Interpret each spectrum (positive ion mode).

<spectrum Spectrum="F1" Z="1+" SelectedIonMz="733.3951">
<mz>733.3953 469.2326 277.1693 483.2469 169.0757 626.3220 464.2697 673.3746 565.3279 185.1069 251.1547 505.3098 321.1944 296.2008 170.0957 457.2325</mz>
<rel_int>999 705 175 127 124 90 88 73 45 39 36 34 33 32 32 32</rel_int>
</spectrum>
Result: Ion C44H53N4O6+, likely [M+H]+ of C44H52N4O6; structure open. (p = 0.93). RT = 319 s.
Peak formulas, by exact mass: 169.0757 C11H9N2+ | 170.0957 C12H12N+ | 185.1069 C12H13N2+ | 251.1547 C17H19N2+ | 277.1693 C19H21N2+ | 296.2008 C20H26NO+ | 321.1944 C21H25N2O+ | 457.2325 C25H33N2O6+ | 464.2697 C31H34N3O+ | 469.2326 C26H33N2O6+ | 483.2469 C27H35N2O6+ | 505.3098 C36H41O2+ | 565.3279 C33H45N2O6+ (C11H8N2 lost) | 626.3220 C37H44N3O6+ (C7H9N lost) | 673.3746 C42H49N4O4+ (C2H4O2 lost) | 733.3953 precursor

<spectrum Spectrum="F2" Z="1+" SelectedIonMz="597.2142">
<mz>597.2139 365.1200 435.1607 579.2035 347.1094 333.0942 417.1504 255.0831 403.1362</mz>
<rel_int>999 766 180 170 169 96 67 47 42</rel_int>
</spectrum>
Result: Ion C26H38NaO14+, likely [M+Na]+ of C26H38O14; structure open. (p = 0.99). RT = 323 s.
Peak formulas, by exact mass: 255.0831 C10H16NaO6+ | 333.0942 C15H18NaO7+ | 347.1094 C16H20NaO7+ | 365.1200 C16H22NaO8+ | 403.1362 C19H24NaO8+ (C7H14O6 lost) | 417.1504 C20H26NaO8+ (C6H12O6 lost) | 435.1607 C20H28NaO9+ (C6H10O5 lost) | 579.2035 C26H36NaO13+ (H2O lost) | 597.2139 precursor

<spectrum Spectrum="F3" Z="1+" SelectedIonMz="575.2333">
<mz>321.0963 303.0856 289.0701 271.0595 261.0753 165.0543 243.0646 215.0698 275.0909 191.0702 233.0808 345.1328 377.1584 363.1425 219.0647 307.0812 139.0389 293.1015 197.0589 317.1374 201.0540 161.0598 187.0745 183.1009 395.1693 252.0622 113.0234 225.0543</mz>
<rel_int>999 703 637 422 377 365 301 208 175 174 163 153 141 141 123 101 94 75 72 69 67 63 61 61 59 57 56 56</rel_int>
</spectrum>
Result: Ion C26H39O14+, likely [M+H]+ of C26H38O14; structure open. (p = 0.93). RT = 324 s.
Peak formulas, by exact mass: 113.0234 C5H5O3+ | 139.0389 C7H7O3+ | 161.0598 C10H9O2+ | 165.0543 C9H9O3+ | 183.1009 C10H15O3+ | 187.0745 C12H11O2+ | 191.0702 C11H11O3+ | 197.0589 C13H9O2+ | 201.0540 C12H9O3+ | 215.0698 C13H11O3+ | 219.0647 C12H11O4+ | 225.0543 C14H9O3+ | 233.0808 C13H13O4+ | 243.0646 C14H11O4+ | 261.0753 C14H13O5+ | 271.0595 C15H11O5+ | 275.0909 C15H15O5+ | 289.0701 C15H13O6+ | 293.1015 C15H17O6+ | 303.0856 C16H15O6+ | 307.0812 C15H15O7+ | 317.1374 C18H21O5+ | 321.0963 C16H17O7+ | 363.1425 C19H23O7+ | 377.1584 C20H25O7+ (C6H14O7 lost) | 395.1693 C20H27O8+ (C6H12O6 lost)

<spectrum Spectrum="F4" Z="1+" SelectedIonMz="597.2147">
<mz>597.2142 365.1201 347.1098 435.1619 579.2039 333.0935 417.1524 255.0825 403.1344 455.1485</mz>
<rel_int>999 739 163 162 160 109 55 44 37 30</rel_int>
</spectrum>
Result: Ion C26H38NaO14+, likely [M+Na]+ of C26H38O14; structure open. (p = 0.99). RT = 324 s.
Peak formulas, by exact mass: 255.0825 C10H16NaO6+ | 333.0935 C15H18NaO7+ | 347.1098 C16H20NaO7+ | 365.1201 C16H22NaO8+ | 403.1344 C19H24NaO8+ (C7H14O6 lost) | 417.1524 C20H26NaO8+ (C6H12O6 lost) | 435.1619 C20H28NaO9+ (C6H10O5 lost) | 579.2039 C26H36NaO13+ (H2O lost) | 597.2142 precursor

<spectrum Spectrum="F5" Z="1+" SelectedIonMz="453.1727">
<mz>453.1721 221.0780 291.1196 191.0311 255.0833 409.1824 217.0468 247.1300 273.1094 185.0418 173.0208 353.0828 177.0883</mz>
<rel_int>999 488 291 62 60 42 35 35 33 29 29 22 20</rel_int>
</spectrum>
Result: Ion C20H30NaO10+, likely [M+Na]+ of C20H30O10; structure open. (p = 0.98). RT = 325 s.
Peak formulas, by exact mass: 173.0208 C8H6NaO3+ | 177.0883 C9H14NaO2+ | 185.0418 C6H10NaO5+ | 191.0311 C8H8NaO4+ | 217.0468 C10H10NaO4+ | 221.0780 C10H14NaO4+ | 247.1300 C13H20NaO3+ | 255.0833 C10H16NaO6+ (C10H14O4 lost) | 273.1094 C14H18NaO4+ (C6H12O6 lost) | 291.1196 C14H20NaO5+ (C6H10O5 lost) | 353.0828 C14H18NaO9+ (C6H12O lost) | 409.1824 C19H30NaO8+ (CO2 lost) | 453.1721 precursor
Structure candidates for C20H30O10 [M+Na]+, most likely first: C=CC1C(OC2OC(CO)C(O)C(O)C2O)OC=C2C(=O)OC(OCCCC)CC21 (18%) | C=CC1C(OC2OC(CO)C(O)C(O)C2O)OC=C(C(=O)OCCCC)C1CC=O (10%) | not listed (72%)

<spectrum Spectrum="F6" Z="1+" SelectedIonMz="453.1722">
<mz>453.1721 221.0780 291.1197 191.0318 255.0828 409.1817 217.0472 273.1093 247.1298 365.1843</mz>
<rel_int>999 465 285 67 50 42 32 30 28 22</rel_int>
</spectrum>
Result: Ion C20H30NaO10+, likely [M+Na]+ of C20H30O10; structure open. (p = 0.98). RT = 327 s.
Peak formulas, by exact mass: 191.0318 C8H8NaO4+ | 217.0472 C10H10NaO4+ | 221.0780 C10H14NaO4+ | 247.1298 C13H20NaO3+ | 255.0828 C10H16NaO6+ (C10H14O4 lost) | 273.1093 C14H18NaO4+ (C6H12O6 lost) | 291.1197 C14H20NaO5+ (C6H10O5 lost) | 409.1817 C19H30NaO8+ (CO2 lost) | 453.1721 precursor
Structure candidates for C20H30O10 [M+Na]+, most likely first: C=CC1C(OC2OC(CO)C(O)C(O)C2O)OC=C2C(=O)OC(OCCCC)CC21 (18%) | C=CC1C(OC2OC(CO)C(O)C(O)C2O)OC=C(C(=O)OCCCC)C1CC=O (10%) | not listed (72%)

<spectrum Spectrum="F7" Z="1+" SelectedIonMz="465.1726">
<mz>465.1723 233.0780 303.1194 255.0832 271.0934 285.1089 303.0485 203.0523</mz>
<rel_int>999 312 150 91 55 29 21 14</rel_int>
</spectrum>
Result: Ion C21H30NaO10+, likely [M+Na]+ of C21H30O10; structure open. Likely class: Prenol lipids. (p = 0.96). RT = 327 s.
Peak formulas, by exact mass: 203.0523 C6H12NaO6+ | 233.0780 C11H14NaO4+ | 255.0832 C10H16NaO6+ | 271.0934 C14H16NaO4+ (C7H14O6 lost) | 285.1089 C15H18NaO4+ (C6H12O6 lost) | 303.0485 C13H12NaO7+ (C8H18O3 lost) | 303.1194 C15H20NaO5+ (C6H10O5 lost) | 465.1723 precursor

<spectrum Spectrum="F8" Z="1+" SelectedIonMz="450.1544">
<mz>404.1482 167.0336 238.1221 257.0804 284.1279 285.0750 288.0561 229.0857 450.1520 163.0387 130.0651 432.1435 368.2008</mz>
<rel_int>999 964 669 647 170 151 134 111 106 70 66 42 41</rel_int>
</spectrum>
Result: Ion C25H24NO7+, likely [M+H]+ of C25H23NO7; structure open. (p = 0.99). RT = 329 s.
Peak formulas, by exact mass: 130.0651 C9H8N+ | 163.0387 C9H7O3+ | 167.0336 C8H7O4+ | 229.0857 C14H13O3+ | 238.1221 C16H16NO+ | 257.0804 C15H13O4+ (C10H11NO3 lost) | 284.1279 C17H18NO3+ (C8H6O4 lost) | 285.0750 C16H13O5+ (C9H11NO2 lost) | 404.1482 C24H22NO5+ (CH2O2 lost) | 432.1435 C25H22NO6+ (H2O lost) | 450.1520 precursor

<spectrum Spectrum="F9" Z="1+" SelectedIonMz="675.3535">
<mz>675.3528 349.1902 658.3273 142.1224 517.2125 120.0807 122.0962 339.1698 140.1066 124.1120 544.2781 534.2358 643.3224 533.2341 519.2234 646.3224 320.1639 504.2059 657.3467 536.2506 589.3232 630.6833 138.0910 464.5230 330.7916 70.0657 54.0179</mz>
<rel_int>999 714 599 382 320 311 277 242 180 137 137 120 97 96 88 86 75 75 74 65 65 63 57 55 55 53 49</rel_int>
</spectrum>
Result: Ion C41H47N4O5+, likely [M+H]+ of C41H46N4O5; structure open. (p = 0.95). RT = 329 s.
Peak formulas, by exact mass: 70.0657 C4H8N+ | 120.0807 C8H10N+ | 122.0962 C8H12N+ | 124.1120 C8H14N+ | 138.0910 C8H12NO+ | 140.1066 C8H14NO+ | 142.1224 C8H16NO+ | 320.1639 C21H22NO2+ | 339.1698 C20H23N2O3+ | 349.1902 C22H25N2O2+ | 504.2059 C32H28N2O4+• | 517.2125 C33H29N2O4+ (C8H18N2O lost) | 534.2358 C33H32N3O4+ (C8H15NO lost) | 544.2781 C32H38N3O5+ (C9H9N lost) | 658.3273 C41H44N3O5+ (NH3 lost) | 675.3528 precursor

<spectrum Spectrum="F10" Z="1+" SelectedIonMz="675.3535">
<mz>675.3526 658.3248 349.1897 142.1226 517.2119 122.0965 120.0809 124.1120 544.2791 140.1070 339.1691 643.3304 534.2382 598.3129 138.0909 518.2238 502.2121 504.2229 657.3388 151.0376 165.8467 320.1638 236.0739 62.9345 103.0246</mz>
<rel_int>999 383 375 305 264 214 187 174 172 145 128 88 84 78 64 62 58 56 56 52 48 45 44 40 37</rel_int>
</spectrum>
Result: Ion C41H47N4O5+, likely [M+H]+ of C41H46N4O5; structure open. (p = 0.95). RT = 330 s.
Peak formulas, by exact mass: 120.0809 C8H10N+ | 122.0965 C8H12N+ | 124.1120 C8H14N+ | 138.0909 C8H12NO+ | 140.1070 C8H14NO+ | 142.1226 C8H16NO+ | 151.0376 C6H5N3O2+• | 320.1638 C21H22NO2+ | 339.1691 C20H23N2O3+ | 349.1897 C22H25N2O2+ | 502.2121 C32H28N3O3+ (C9H19NO2 lost) | 517.2119 C33H29N2O4+ (C8H18N2O lost) | 518.2238 C38H30O2+• | 534.2382 C33H32N3O4+ (C8H15NO lost) | 544.2791 C32H38N3O5+ (C9H9N lost) | 598.3129 C35H42N4O5+• | 643.3304 C40H43N4O4+ (CH4O lost) | 658.3248 C41H44N3O5+ (NH3 lost) | 675.3526 precursor

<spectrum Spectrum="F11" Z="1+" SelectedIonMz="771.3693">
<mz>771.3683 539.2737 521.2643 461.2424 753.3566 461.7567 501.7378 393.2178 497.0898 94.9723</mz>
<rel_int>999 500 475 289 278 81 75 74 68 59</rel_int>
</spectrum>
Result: No confident match or formula. RT = 330 s

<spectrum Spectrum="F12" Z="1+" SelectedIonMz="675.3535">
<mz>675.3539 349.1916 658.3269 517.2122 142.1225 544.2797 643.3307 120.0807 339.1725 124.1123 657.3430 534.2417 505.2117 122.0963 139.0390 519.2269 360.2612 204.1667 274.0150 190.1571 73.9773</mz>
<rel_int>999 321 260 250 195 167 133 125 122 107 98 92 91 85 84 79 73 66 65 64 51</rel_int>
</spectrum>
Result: Ion C41H47N4O5+, likely [M+H]+ of C41H46N4O5; structure open. (p = 0.94). RT = 332 s.
Peak formulas, by exact mass: 120.0807 C8H10N+ | 122.0963 C8H12N+ | 124.1123 C8H14N+ | 139.0390 C7H7O3+ | 142.1225 C8H16NO+ | 349.1916 C22H25N2O2+ | 505.2117 C32H29N2O4+ (C9H18N2O lost) | 517.2122 C33H29N2O4+ (C8H18N2O lost) | 519.2269 C33H31N2O4+ (C8H16N2O lost) | 534.2417 C38H32NO2+ (C3H15N3O3 lost) | 544.2797 C32H38N3O5+ (C9H9N lost) | 643.3307 C40H43N4O4+ (CH4O lost) | 657.3430 C41H45N4O4+ (H2O lost) | 658.3269 C41H44N3O5+ (NH3 lost) | 675.3539 precursor

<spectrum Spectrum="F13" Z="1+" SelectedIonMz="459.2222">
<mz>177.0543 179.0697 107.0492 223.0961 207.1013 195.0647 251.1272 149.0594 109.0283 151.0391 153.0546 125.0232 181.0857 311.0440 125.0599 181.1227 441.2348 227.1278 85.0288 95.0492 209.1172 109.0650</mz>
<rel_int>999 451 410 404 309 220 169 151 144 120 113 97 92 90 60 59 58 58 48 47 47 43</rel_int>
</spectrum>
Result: Ion formula C22H35O10+; adduct and structure open. (p = 0.94). RT = 334 s.
Peak formulas, by exact mass: 85.0288 C4H5O2+ | 95.0492 C6H7O+ | 107.0492 C7H7O+ | 109.0283 C6H5O2+ | 109.0650 C7H9O+ | 125.0232 C6H5O3+ | 125.0599 C7H9O2+ | 149.0594 C9H9O2+ | 151.0391 C8H7O3+ | 153.0546 C8H9O3+ | 177.0543 C10H9O3+ | 179.0697 C10H11O3+ | 181.0857 C10H13O3+ | 181.1227 C11H17O2+ | 195.0647 C10H11O4+ | 207.1013 C12H15O3+ | 209.1172 C12H17O3+ | 223.0961 C12H15O4+ | 227.1278 C12H19O4+ | 251.1272 C14H19O4+

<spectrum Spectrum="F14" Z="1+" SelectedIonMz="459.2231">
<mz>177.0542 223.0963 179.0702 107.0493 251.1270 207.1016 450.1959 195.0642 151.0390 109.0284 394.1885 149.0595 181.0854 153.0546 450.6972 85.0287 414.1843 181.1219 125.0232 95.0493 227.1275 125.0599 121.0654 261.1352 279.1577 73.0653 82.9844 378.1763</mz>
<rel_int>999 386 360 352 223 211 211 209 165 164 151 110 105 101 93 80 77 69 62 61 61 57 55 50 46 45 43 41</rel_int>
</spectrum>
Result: Ion formula C22H35O10+; adduct and structure open. (p = 0.94). RT = 337 s.
Peak formulas, by exact mass: 73.0653 C4H9O+ | 85.0287 C4H5O2+ | 95.0493 C6H7O+ | 107.0493 C7H7O+ | 109.0284 C6H5O2+ | 121.0654 C8H9O+ | 125.0232 C6H5O3+ | 125.0599 C7H9O2+ | 149.0595 C9H9O2+ | 151.0390 C8H7O3+ | 153.0546 C8H9O3+ | 177.0542 C10H9O3+ | 179.0702 C10H11O3+ | 181.0854 C10H13O3+ | 181.1219 C11H17O2+ | 195.0642 C10H11O4+ | 207.1016 C12H15O3+ | 223.0963 C12H15O4+ | 227.1275 C12H19O4+ | 251.1270 C14H19O4+ | 279.1577 C16H23O4+ (C6H12O6 lost)

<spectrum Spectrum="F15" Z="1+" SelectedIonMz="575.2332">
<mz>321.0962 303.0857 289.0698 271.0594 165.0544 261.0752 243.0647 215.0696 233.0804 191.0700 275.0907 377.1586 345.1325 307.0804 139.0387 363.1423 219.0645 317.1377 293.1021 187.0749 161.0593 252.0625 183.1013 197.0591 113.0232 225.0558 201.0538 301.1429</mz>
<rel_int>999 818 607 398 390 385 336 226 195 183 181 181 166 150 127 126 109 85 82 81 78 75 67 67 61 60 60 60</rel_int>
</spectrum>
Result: Ion C26H39O14+, likely [M+H]+ of C26H38O14; structure open. (p = 0.93). RT = 340 s.
Peak formulas, by exact mass: 113.0232 C5H5O3+ | 139.0387 C7H7O3+ | 161.0593 C10H9O2+ | 165.0544 C9H9O3+ | 183.1013 C10H15O3+ | 187.0749 C12H11O2+ | 191.0700 C11H11O3+ | 197.0591 C13H9O2+ | 201.0538 C12H9O3+ | 215.0696 C13H11O3+ | 219.0645 C12H11O4+ | 233.0804 C13H13O4+ | 243.0647 C14H11O4+ | 261.0752 C14H13O5+ | 271.0594 C15H11O5+ | 275.0907 C15H15O5+ | 289.0698 C15H13O6+ | 293.1021 C15H17O6+ | 301.1429 C18H21O4+ | 303.0857 C16H15O6+ | 307.0804 C15H15O7+ | 317.1377 C18H21O5+ | 321.0962 C16H17O7+ | 363.1423 C19H23O7+ | 377.1586 C20H25O7+ (C6H14O7 lost)

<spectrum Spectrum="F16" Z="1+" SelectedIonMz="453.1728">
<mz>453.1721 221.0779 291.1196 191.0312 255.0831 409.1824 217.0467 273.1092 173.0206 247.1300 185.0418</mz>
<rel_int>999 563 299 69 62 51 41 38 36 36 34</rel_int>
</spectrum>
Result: Ion C20H30NaO10+, likely [M+Na]+ of C20H30O10; structure open. (p = 0.98). RT = 340 s.
Peak formulas, by exact mass: 173.0206 C8H6NaO3+ | 185.0418 C6H10NaO5+ | 191.0312 C8H8NaO4+ | 217.0467 C10H10NaO4+ | 221.0779 C10H14NaO4+ | 247.1300 C13H20NaO3+ | 255.0831 C10H16NaO6+ (C10H14O4 lost) | 273.1092 C14H18NaO4+ (C6H12O6 lost) | 291.1196 C14H20NaO5+ (C6H10O5 lost) | 409.1824 C19H30NaO8+ (CO2 lost) | 453.1721 precursor
Structure candidates for C20H30O10 [M+Na]+, most likely first: C=CC1C(OC2OC(CO)C(O)C(O)C2O)OC=C2C(=O)OC(OCCCC)CC21 (18%) | C=CC1C(OC2OC(CO)C(O)C(O)C2O)OC=C(C(=O)OCCCC)C1CC=O (10%) | not listed (72%)

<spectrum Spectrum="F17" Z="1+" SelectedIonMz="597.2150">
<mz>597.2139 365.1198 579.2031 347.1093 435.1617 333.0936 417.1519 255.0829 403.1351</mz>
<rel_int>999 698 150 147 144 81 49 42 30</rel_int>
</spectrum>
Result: Ion C26H38NaO14+, likely [M+Na]+ of C26H38O14; structure open. (p = 0.99). RT = 341 s.
Peak formulas, by exact mass: 255.0829 C10H16NaO6+ | 333.0936 C15H18NaO7+ | 347.1093 C16H20NaO7+ | 365.1198 C16H22NaO8+ | 403.1351 C19H24NaO8+ (C7H14O6 lost) | 417.1519 C20H26NaO8+ (C6H12O6 lost) | 435.1617 C20H28NaO9+ (C6H10O5 lost) | 579.2031 C26H36NaO13+ (H2O lost) | 597.2139 precursor

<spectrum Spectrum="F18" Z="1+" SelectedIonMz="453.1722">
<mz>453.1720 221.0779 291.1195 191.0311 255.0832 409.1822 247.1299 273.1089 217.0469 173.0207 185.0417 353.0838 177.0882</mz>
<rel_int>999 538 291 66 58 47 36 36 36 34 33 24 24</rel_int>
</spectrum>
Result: Ion C20H30NaO10+, likely [M+Na]+ of C20H30O10; structure open. (p = 0.98). RT = 342 s.
Peak formulas, by exact mass: 173.0207 C8H6NaO3+ | 177.0882 C9H14NaO2+ | 185.0417 C6H10NaO5+ | 191.0311 C8H8NaO4+ | 217.0469 C10H10NaO4+ | 221.0779 C10H14NaO4+ | 247.1299 C13H20NaO3+ | 255.0832 C10H16NaO6+ (C10H14O4 lost) | 273.1089 C14H18NaO4+ (C6H12O6 lost) | 291.1195 C14H20NaO5+ (C6H10O5 lost) | 353.0838 C14H18NaO9+ (C6H12O lost) | 409.1822 C19H30NaO8+ (CO2 lost) | 453.1720 precursor
Structure candidates for C20H30O10 [M+Na]+, most likely first: C=CC1C(OC2OC(CO)C(O)C(O)C2O)OC=C2C(=O)OC(OCCCC)CC21 (18%) | C=CC1C(OC2OC(CO)C(O)C(O)C2O)OC=C(C(=O)OCCCC)C1CC=O (10%) | not listed (72%)

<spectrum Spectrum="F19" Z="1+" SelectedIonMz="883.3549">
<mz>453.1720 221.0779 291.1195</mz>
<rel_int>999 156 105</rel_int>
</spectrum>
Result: Ion formula C40H60NaO20+; adduct and structure open. (p = 0.99). RT = 342 s.
Peak formulas, by exact mass: 221.0779 C10H14NaO4+ | 291.1195 C14H20NaO5+ | 453.1720 C20H30NaO10+

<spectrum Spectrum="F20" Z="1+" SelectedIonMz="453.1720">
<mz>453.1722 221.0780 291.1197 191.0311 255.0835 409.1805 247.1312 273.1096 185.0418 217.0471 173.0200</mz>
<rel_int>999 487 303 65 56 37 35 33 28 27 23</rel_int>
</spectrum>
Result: Ion C20H30NaO10+, likely [M+Na]+ of C20H30O10; structure open. (p = 0.98). RT = 343 s.
Peak formulas, by exact mass: 173.0200 C8H6NaO3+ | 185.0418 C6H10NaO5+ | 191.0311 C8H8NaO4+ | 217.0471 C10H10NaO4+ | 221.0780 C10H14NaO4+ | 247.1312 C13H20NaO3+ | 255.0835 C10H16NaO6+ (C10H14O4 lost) | 273.1096 C14H18NaO4+ (C6H12O6 lost) | 291.1197 C14H20NaO5+ (C6H10O5 lost) | 453.1722 precursor
Structure candidates for C20H30O10 [M+Na]+, most likely first: C=CC1C(OC2OC(CO)C(O)C(O)C2O)OC=C2C(=O)OC(OCCCC)CC21 (18%) | C=CC1C(OC2OC(CO)C(O)C(O)C2O)OC=C(C(=O)OCCCC)C1CC=O (10%) | not listed (72%)

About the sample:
Sample origin: Catharanthus roseus
Mass spectrometer: Orbitrap Fusion
Study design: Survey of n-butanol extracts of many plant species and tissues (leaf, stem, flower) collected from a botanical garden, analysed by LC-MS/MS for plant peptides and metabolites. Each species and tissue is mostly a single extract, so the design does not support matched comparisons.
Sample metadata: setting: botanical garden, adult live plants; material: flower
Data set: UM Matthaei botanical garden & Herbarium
Tags: Plant peptides
Repository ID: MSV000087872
